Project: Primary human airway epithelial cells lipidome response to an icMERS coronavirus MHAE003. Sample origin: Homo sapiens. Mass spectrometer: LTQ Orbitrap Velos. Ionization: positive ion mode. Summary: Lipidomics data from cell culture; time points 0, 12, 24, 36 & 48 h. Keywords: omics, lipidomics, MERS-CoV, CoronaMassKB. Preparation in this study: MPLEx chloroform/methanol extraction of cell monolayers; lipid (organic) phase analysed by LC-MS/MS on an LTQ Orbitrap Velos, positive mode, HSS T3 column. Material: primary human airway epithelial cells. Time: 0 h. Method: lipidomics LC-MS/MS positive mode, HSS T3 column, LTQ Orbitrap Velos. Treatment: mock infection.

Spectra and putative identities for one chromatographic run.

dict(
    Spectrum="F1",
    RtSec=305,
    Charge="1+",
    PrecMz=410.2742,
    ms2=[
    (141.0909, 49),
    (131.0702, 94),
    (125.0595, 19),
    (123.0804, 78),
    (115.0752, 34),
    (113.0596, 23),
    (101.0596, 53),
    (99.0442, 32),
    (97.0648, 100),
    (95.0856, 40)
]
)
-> Likely formula C19H36O8 ([M+NH4]+, ion C19H40NO8+). Estimated probability 0.90.
Peak assignments: 95.0856: C7H11+ | 97.0648: C6H9O+ | 99.0442: C5H7O2+ | 101.0596: C5H9O2+ | 113.0596: C6H9O2+ | 115.0752: C6H11O2+ | 123.0804: C8H11O+ | 125.0595: C7H9O2+ | 131.0702: C6H11O3+ | 141.0909: C8H13O2+

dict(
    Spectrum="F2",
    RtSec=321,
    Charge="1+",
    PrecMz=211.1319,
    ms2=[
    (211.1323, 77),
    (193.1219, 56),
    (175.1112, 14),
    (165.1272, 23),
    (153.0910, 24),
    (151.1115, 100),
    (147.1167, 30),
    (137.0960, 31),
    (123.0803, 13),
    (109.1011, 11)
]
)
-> Likely formula C12H18O3 ([M+H]+, ion C12H19O3+). Estimated probability 0.84.
Peak assignments: 109.1011: C8H13+ (loss of C4H6O3) | 123.0803: C8H11O+ (loss of C4H8O2) | 137.0960: C9H13O+ (loss of C3H6O2) | 147.1167: C11H15+ (loss of CH2O2 + H2O) | 151.1115: C10H15O+ (loss of C2H4O2) | 153.0910: C9H13O2+ (loss of C3H6O) | 165.1272: C11H17O+ (loss of CH2O2) | 175.1112: C12H15O+ (loss of 2 H2O) | 193.1219: C12H17O2+ (loss of H2O) | 211.1323: C12H19O3+ precursor

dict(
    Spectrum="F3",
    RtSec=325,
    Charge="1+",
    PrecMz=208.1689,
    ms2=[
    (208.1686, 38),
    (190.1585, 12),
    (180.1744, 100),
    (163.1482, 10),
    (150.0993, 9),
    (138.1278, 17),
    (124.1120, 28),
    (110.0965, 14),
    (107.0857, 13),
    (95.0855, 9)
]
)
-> Ion formula C13H22NO+; adduct and structure open. Estimated probability 0.93.
Peak assignments: 95.0855: C7H11+ (loss of C6H11NO) | 107.0857: C8H11+ (loss of C5H11NO) | 110.0965: C7H12N+ (loss of C6H10O) | 124.1120: C8H14N+ (loss of C5H8O) | 138.1278: C9H16N+ (loss of C4H6O) | 163.1482: C12H19+ (loss of CH3NO) | 180.1744: C12H22N+ (loss of CO) | 190.1585: C13H20N+ (loss of H2O) | 208.1686: C13H22NO+ precursor

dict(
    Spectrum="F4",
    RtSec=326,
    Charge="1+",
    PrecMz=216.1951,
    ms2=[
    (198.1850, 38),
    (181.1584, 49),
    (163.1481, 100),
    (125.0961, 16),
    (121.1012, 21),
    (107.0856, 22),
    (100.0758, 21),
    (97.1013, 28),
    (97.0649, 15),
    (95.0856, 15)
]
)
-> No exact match. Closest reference: 3-hydroxylauric acid, CCCCCCCCCC(O)CC(=O)O ([M+H]+ 217.1798), shifted by -0.9840 (+HN -O). 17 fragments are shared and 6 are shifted. Likely C12H25NO2, observed as [M+H]+. Likely change: O replaced by NH (such as acid to amide). The scaffold is a hypothesis.
Peak assignments: 95.0856: C7H11+ (loss of C5H15NO2) | 97.0649: C6H9O+ (loss of C6H17NO) | 97.1013: C7H13+ (loss of C5H13NO2) | 100.0758: C5H10NO+ (loss of C7H16O) | 107.0856: C8H11+ (loss of C4H15NO2) | 121.1012: C9H13+ (loss of C3H13NO2) | 163.1481: C12H19+ (loss of 2 H2O + NH3) | 181.1584: C12H21O+ (loss of H2O + NH3) | 198.1850: C12H24NO+ (loss of H2O)

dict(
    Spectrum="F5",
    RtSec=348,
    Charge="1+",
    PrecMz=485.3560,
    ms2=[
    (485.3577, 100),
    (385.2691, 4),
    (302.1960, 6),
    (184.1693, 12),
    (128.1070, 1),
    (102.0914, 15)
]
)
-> Likely formula C26H48N2O6 ([M+H]+, ion C26H49N2O6+). Estimated probability 0.99.
Candidates for C26H48N2O6 [M+H]+, with the chance of each: CC1(C)CC(OC(=O)CCC(=O)OC2CC(C)(C)N(CCO)C(C)(C)C2)CC(C)(C)N1CCO: 49% | CCON1C(C)(C)CC(OC(=O)CCC(=O)OC2CC(C)(C)N(OCC)C(C)(C)C2)CC1(C)C: 5% | none of these: 46%
Peak assignments: 102.0914: C5H12NO+ | 128.1070: C7H14NO+ | 184.1693: C11H22NO+ | 302.1960: C15H28NO5+ (loss of C11H21NO) | 385.2691: C20H37N2O5+ (loss of C6H12O) | 485.3577: C26H49N2O6+ precursor

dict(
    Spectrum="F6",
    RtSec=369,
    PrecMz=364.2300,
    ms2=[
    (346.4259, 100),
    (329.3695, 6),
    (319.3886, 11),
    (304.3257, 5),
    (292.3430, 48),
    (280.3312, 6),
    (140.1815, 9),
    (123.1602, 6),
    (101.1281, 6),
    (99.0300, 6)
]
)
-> No confident match or formula.

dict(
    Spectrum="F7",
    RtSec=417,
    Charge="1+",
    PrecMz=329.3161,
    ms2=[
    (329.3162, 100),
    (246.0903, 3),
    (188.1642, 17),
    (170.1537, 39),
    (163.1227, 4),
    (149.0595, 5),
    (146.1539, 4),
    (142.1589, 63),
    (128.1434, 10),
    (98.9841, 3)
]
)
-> Likely formula C19H40N2O2 ([M+H]+, ion C19H41N2O2+). Estimated probability 0.95.
Peak assignments: 128.1434: C8H18N+ | 142.1589: C9H20N+ (loss of C10H21NO2) | 146.1539: C8H20NO+ (loss of C11H21NO) | 170.1537: C10H20NO+ (loss of C9H21NO) | 188.1642: C10H22NO2+ (loss of C9H19N) | 329.3162: C19H41N2O2+ precursor

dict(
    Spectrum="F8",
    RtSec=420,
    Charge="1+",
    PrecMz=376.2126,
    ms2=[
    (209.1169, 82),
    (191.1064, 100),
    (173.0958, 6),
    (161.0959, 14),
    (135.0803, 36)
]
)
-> Neutral formula C21H26O5 ([M+NH4]+); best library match Bisphenol A (2,3-dihydroxypropyl) glycidyl ether, SMILES CC(C)(c1ccc(OCC(O)CO)cc1)c1ccc(OCC2CO2)cc1.
Peak assignments: 135.0803: C9H11O+ | 161.0959: C11H13O+ | 173.0958: C12H13O+ | 191.1064: C12H15O2+ (loss of C9H15NO3) | 209.1169: C12H17O3+ (loss of C9H13NO2)

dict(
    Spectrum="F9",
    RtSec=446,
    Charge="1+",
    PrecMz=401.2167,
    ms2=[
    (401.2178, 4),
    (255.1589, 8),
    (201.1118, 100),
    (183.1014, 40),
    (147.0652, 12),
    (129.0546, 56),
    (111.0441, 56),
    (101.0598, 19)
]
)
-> Ion formula C20H33O8+; adduct and structure open. Estimated probability 1.00.
Peak assignments: 101.0598: C5H9O2+ | 111.0441: C6H7O2+ | 129.0546: C6H9O3+ | 147.0652: C6H11O4+ | 183.1014: C10H15O3+ | 201.1118: C10H17O4+ | 255.1589: C14H23O4+ (loss of C6H10O4) | 401.2178: C20H33O8+ precursor

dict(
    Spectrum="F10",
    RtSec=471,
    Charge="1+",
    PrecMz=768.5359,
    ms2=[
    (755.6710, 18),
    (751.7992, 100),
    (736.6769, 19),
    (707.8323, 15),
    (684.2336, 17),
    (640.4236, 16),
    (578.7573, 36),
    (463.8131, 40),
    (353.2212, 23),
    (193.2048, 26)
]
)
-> Unassigned.

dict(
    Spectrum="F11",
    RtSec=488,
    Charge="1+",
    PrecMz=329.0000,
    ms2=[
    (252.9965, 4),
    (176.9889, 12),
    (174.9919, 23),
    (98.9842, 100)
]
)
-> Likely formula C10H14N2O4S2 ([M+K]+, ion C10H14KN2O4S2+). Class: Benzene and substituted derivatives. Estimated probability 1.00.
Peak assignments: 98.9842: C2H4KO2+ | 176.9889: C6H6KN2S+ (loss of C4H8O4S)

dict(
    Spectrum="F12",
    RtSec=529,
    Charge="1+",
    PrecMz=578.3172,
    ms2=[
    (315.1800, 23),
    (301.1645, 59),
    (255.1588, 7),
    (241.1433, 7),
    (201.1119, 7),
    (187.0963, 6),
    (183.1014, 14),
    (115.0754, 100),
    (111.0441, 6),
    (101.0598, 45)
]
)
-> Likely formula C27H44O12 ([M+NH4]+, ion C27H48NO12+). Estimated probability 0.95.
Peak assignments: 101.0598: C5H9O2+ | 111.0441: C6H7O2+ | 115.0754: C6H11O2+ | 183.1014: C10H15O3+ | 187.0963: C9H15O4+ | 201.1119: C10H17O4+ | 241.1433: C13H21O4+ | 255.1588: C14H23O4+ | 301.1645: C15H25O6+ | 315.1800: C16H27O6+

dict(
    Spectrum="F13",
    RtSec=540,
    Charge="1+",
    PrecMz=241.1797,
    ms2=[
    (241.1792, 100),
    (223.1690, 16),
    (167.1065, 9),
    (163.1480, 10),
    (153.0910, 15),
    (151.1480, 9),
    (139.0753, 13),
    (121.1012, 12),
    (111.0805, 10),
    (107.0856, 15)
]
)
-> Ion formula C14H25O3+; adduct and structure open. Estimated probability 1.00.
Peak assignments: 107.0856: C8H11+ (loss of C6H14O3) | 111.0805: C7H11O+ (loss of C7H14O2) | 121.1012: C9H13+ (loss of C5H12O3) | 139.0753: C8H11O2+ (loss of C6H14O) | 151.1480: C11H19+ (loss of C3H6O3) | 153.0910: C9H13O2+ (loss of C5H12O) | 163.1480: C12H19+ (loss of C2H6O3) | 167.1065: C10H15O2+ (loss of C4H10O) | 223.1690: C14H23O2+ (loss of H2O) | 241.1792: C14H25O3+ precursor

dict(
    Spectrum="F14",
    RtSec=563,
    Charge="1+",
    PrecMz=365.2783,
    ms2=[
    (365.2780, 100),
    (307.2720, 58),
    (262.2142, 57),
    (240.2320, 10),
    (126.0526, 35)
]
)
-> Lauramidopropyl betaine, CCCCCCCCCCCC(=O)NCCC[N+](C)(C)CC(=O)[O-] or a close isomer (C19H38N2O3, [M+Na]+). Estimated probability 0.94.
Candidates for C19H38N2O3 [M+Na]+, with the chance of each: Lauramidopropyl betaine, CCCCCCCCCCCC(=O)NCCC[N+](C)(C)CC(=O)[O-]: 94% | none of these: 6%
Peak assignments: 126.0526: C4H9NNaO2+ | 240.2320: C15H30NO+ (loss of C4H8NNaO2) | 262.2142: C15H29NNaO+ (loss of C4H9NO2) | 307.2720: C17H36N2NaO+ (loss of C2H2O2) | 365.2780: C19H38N2NaO3+ precursor

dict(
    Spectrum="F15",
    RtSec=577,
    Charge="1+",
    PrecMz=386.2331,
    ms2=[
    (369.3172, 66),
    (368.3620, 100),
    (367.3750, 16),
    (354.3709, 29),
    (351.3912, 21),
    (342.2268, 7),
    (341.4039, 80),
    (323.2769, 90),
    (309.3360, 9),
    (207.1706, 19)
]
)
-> No annotation.

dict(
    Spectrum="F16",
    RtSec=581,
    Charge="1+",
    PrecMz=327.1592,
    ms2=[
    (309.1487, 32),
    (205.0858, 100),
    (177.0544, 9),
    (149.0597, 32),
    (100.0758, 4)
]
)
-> Likely formula C20H22O4 ([M+H]+, ion C20H23O4+). Estimated probability 0.98.
Candidates for C20H22O4 [M+H]+, with the chance of each: CCOc1ccc(C(=O)CCC(=O)c2ccc(OCC)cc2)cc1 (in silico): 21% | none of these: 79%
Peak assignments: 149.0597: C9H9O2+ (loss of C11H14O2) | 177.0544: C10H9O3+ (loss of C10H14O) | 205.0858: C12H13O3+ (loss of C8H10O) | 309.1487: C20H21O3+ (loss of H2O)

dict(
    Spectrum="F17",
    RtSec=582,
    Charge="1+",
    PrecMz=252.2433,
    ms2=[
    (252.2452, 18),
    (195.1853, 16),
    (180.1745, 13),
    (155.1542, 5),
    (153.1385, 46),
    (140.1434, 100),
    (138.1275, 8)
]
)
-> Likely formula C15H29N3 ([M+H]+, ion C15H30N3+). Estimated probability 0.98.
Peak assignments: 138.1275: C9H16N+ (loss of C6H14N2) | 140.1434: C9H18N+ (loss of C6H12N2) | 153.1385: C9H17N2+ (loss of C6H13N) | 155.1542: C9H19N2+ (loss of C6H11N) | 180.1745: C12H22N+ (loss of C3H8N2) | 195.1853: C12H23N2+ (loss of C3H7N) | 252.2452: C15H30N3+ precursor

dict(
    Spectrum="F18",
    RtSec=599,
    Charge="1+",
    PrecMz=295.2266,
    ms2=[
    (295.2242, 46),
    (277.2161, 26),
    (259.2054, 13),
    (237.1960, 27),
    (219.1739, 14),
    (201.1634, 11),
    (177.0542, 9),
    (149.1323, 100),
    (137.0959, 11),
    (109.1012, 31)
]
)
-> Ion formula C18H31O3+; adduct and structure open. Estimated probability 1.00.
Peak assignments: 109.1012: C8H13+ (loss of C10H18O3) | 137.0959: C9H13O+ (loss of C9H18O2) | 149.1323: C11H17+ (loss of C7H14O3) | 201.1634: C15H21+ (loss of C3H10O3) | 219.1739: C15H23O+ (loss of C3H8O2) | 259.2054: C18H27O+ (loss of 2 H2O) | 277.2161: C18H29O2+ (loss of H2O) | 295.2242: C18H31O3+ precursor

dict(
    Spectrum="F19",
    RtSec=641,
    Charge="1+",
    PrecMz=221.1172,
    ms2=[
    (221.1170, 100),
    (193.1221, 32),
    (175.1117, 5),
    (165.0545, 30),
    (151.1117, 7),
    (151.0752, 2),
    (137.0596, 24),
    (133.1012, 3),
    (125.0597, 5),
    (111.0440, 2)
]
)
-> Ion formula C13H17O3+; adduct and structure open. Estimated probability 1.00.
Peak assignments: 111.0440: C6H7O2+ (loss of C7H10O) | 125.0597: C7H9O2+ (loss of C6H8O) | 133.1012: C10H13+ (loss of C3H4O3) | 137.0596: C8H9O2+ (loss of C5H8O) | 151.0752: C9H11O2+ (loss of C4H6O) | 151.1117: C10H15O+ (loss of C3H2O2) | 165.0545: C9H9O3+ (loss of C4H8) | 175.1117: C12H15O+ (loss of CH2O2) | 193.1221: C12H17O2+ (loss of CO) | 221.1170: C13H17O3+ precursor

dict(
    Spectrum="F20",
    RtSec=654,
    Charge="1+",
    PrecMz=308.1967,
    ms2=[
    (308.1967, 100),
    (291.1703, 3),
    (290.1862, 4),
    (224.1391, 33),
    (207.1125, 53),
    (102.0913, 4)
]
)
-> Ion formula C16H26N3O3+; adduct and structure open. Estimated probability 1.00.
Peak assignments: 102.0913: C5H12NO+ | 207.1125: C11H15N2O2+ (loss of C5H11NO) | 224.1391: C11H18N3O2+ (loss of C5H8O) | 290.1862: C16H24N3O2+ (loss of H2O) | 291.1703: C16H23N2O3+ (loss of NH3) | 308.1967: C16H26N3O3+ precursor

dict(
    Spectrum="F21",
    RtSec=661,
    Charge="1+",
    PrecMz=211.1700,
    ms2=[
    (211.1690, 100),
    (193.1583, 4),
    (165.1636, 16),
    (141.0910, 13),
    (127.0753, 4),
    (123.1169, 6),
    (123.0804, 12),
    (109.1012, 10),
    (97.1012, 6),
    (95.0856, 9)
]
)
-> Likely formula C13H22O2 ([M+H]+, ion C13H23O2+). Estimated probability 0.98.
Candidates for C13H22O2 [M+H]+, with the chance of each: 2-heptyl-3,4-dimethyl-2H-furan-5-one, CCCCCCCC1OC(=O)C(C)=C1C: 17% | 5-methyl-3-(5-methylheptyl)furan-2(5H)-one, CCC(C)CCCCC1=CC(C)OC1=O: 4% | 3-nonylideneoxolan-2-one, CCCCCCCCC=C1CCOC1=O: 3% | none of these: 76%
Peak assignments: 95.0856: C7H11+ (loss of C6H12O2) | 97.1012: C7H13+ (loss of C6H10O2) | 109.1012: C8H13+ (loss of C5H10O2) | 123.0804: C8H11O+ (loss of C5H12O) | 123.1169: C9H15+ (loss of C4H8O2) | 127.0753: C7H11O2+ (loss of C6H12) | 141.0910: C8H13O2+ (loss of C5H10) | 165.1636: C12H21+ (loss of CH2O2) | 193.1583: C13H21O+ (loss of H2O) | 211.1690: C13H23O2+ precursor

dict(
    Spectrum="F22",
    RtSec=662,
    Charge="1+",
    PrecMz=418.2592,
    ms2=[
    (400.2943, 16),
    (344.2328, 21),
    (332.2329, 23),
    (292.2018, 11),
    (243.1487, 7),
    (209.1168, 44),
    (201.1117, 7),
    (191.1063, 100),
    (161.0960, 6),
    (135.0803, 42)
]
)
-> Likely formula C24H32O5 ([M+NH4]+, ion C24H36NO5+). Estimated probability 0.92.
Candidates for C24H32O5 [M+NH4]+, with the chance of each: CC(C)OCC(O)COc1ccc(C(C)(C)c2ccc(OCC3CO3)cc2)cc1 (in silico): 17% | CCCOCC(O)COc1ccc(C(C)(C)c2ccc(OCC3CO3)cc2)cc1: 15% | none of these: 68%
Peak assignments: 135.0803: C9H11O+ | 161.0960: C11H13O+ | 191.1063: C12H15O2+ | 201.1117: C10H17O4+ | 209.1168: C12H17O3+ | 292.2018: C18H28O3+• | 332.2329: C21H32O3+• | 344.2328: C22H32O3+•

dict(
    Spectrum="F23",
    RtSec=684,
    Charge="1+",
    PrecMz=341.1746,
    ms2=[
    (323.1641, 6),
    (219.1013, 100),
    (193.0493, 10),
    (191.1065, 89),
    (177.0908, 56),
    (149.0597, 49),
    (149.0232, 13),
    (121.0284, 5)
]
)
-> Ion formula C21H25O4+; adduct and structure open. Class: Organooxygen compounds. Estimated probability 1.00.
Peak assignments: 121.0284: C7H5O2+ | 149.0232: C8H5O3+ (loss of C13H20O) | 149.0597: C9H9O2+ (loss of C12H16O2) | 177.0908: C11H13O2+ (loss of C10H12O2) | 191.1065: C12H15O2+ (loss of C9H10O2) | 193.0493: C10H9O4+ (loss of C11H16) | 219.1013: C13H15O3+ (loss of C8H10O) | 323.1641: C21H23O3+ (loss of H2O)

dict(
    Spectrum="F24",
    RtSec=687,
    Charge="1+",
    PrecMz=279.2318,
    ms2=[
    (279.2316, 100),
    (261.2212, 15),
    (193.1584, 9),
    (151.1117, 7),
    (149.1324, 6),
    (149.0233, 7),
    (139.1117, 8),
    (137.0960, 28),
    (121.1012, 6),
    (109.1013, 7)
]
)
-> Ion formula C18H31O2+; adduct and structure open. Estimated probability 1.00.
Peak assignments: 109.1013: C8H13+ (loss of C10H18O2) | 121.1012: C9H13+ (loss of C9H18O2) | 137.0960: C9H13O+ (loss of C9H18O) | 139.1117: C9H15O+ (loss of C9H16O) | 149.1324: C11H17+ (loss of C7H14O2) | 151.1117: C10H15O+ (loss of C8H16O) | 193.1584: C13H21O+ (loss of C5H10O) | 261.2212: C18H29O+ (loss of H2O) | 279.2316: C18H31O2+ precursor

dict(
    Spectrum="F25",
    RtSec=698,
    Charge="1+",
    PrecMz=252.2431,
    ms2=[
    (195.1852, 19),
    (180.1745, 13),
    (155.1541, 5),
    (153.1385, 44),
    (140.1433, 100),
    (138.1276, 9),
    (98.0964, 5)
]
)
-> Likely formula C15H29N3 ([M+H]+, ion C15H30N3+). Estimated probability 0.98.
Peak assignments: 98.0964: C6H12N+ (loss of C9H18N2) | 138.1276: C9H16N+ (loss of C6H14N2) | 140.1433: C9H18N+ (loss of C6H12N2) | 153.1385: C9H17N2+ (loss of C6H13N) | 155.1541: C9H19N2+ (loss of C6H11N) | 180.1745: C12H22N+ (loss of C3H8N2) | 195.1852: C12H23N2+ (loss of C3H7N)

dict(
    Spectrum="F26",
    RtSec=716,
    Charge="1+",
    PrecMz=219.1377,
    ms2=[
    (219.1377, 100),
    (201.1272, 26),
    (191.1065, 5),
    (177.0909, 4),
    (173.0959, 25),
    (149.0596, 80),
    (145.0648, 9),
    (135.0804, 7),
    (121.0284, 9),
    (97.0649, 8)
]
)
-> Ion formula C14H19O2+; adduct and structure open. Estimated probability 1.00.
Peak assignments: 97.0649: C6H9O+ (loss of C8H10O) | 121.0284: C7H5O2+ (loss of C7H14) | 135.0804: C9H11O+ (loss of C5H8O) | 145.0648: C10H9O+ (loss of C4H10O) | 149.0596: C9H9O2+ (loss of C5H10) | 173.0959: C12H13O+ (loss of C2H6O) | 177.0909: C11H13O2+ (loss of C3H6) | 191.1065: C12H15O2+ (loss of C2H4) | 201.1272: C14H17O+ (loss of H2O) | 219.1377: C14H19O2+ precursor

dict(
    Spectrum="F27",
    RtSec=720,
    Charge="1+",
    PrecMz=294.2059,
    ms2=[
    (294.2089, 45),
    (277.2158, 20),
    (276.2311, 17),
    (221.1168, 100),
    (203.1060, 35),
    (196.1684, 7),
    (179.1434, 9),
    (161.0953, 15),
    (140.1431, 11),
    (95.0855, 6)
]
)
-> Likely formula C17H24O3 ([M+NH4]+, ion C17H28NO3+). Class: Benzene and substituted derivatives. Estimated probability 0.76.
Peak assignments: 95.0855: C7H11+ (loss of C10H17NO3) | 161.0953: C11H13O+ (loss of C6H15NO2) | 179.1434: C12H19O+ (loss of C5H9NO2) | 196.1684: C12H22NO+ (loss of C5H6O2) | 221.1168: C13H17O3+ (loss of C4H11N) | 294.2089: C17H28NO3+ precursor

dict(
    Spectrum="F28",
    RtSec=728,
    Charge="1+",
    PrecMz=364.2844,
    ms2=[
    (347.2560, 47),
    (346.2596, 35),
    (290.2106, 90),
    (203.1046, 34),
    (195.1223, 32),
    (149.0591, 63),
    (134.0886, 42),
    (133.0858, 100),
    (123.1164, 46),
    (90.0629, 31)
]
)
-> Ion formula C22H38NO3+; adduct and structure open. Estimated probability 0.94.
Peak assignments: 123.1164: C9H15+ | 149.0591: C9H9O2+ | 290.2106: C18H28NO2+ (loss of C4H10O) | 347.2560: C22H35O3+ (loss of NH3)

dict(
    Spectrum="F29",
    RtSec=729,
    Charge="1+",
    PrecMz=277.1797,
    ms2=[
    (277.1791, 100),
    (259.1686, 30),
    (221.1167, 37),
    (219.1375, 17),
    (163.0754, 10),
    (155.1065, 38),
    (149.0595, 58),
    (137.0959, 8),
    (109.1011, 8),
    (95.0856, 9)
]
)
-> Ion formula C17H25O3+; adduct and structure open. Estimated probability 0.97.
Peak assignments: 95.0856: C7H11+ (loss of C10H14O3) | 109.1011: C8H13+ (loss of C9H12O3) | 137.0959: C9H13O+ (loss of C8H12O2) | 149.0595: C9H9O2+ (loss of C8H16O) | 155.1065: C9H15O2+ (loss of C8H10O) | 163.0754: C10H11O2+ (loss of C7H14O) | 219.1375: C14H19O2+ (loss of C3H6O) | 221.1167: C13H17O3+ (loss of C4H8) | 259.1686: C17H23O2+ (loss of H2O) | 277.1791: C17H25O3+ precursor

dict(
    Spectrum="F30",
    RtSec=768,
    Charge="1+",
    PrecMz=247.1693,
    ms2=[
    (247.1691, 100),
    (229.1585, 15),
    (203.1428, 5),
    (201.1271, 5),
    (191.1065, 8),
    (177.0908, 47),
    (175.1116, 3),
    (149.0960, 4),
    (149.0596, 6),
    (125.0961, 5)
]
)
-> Ion formula C16H23O2+; adduct and structure open. Estimated probability 1.00.
Peak assignments: 125.0961: C8H13O+ (loss of C8H10O) | 149.0596: C9H9O2+ (loss of C7H14) | 149.0960: C10H13O+ (loss of C6H10O) | 175.1116: C12H15O+ (loss of C4H8O) | 177.0908: C11H13O2+ (loss of C5H10) | 191.1065: C12H15O2+ (loss of C4H8) | 201.1271: C14H17O+ (loss of C2H6O) | 203.1428: C14H19O+ (loss of C2H4O) | 229.1585: C16H21O+ (loss of H2O) | 247.1691: C16H23O2+ precursor
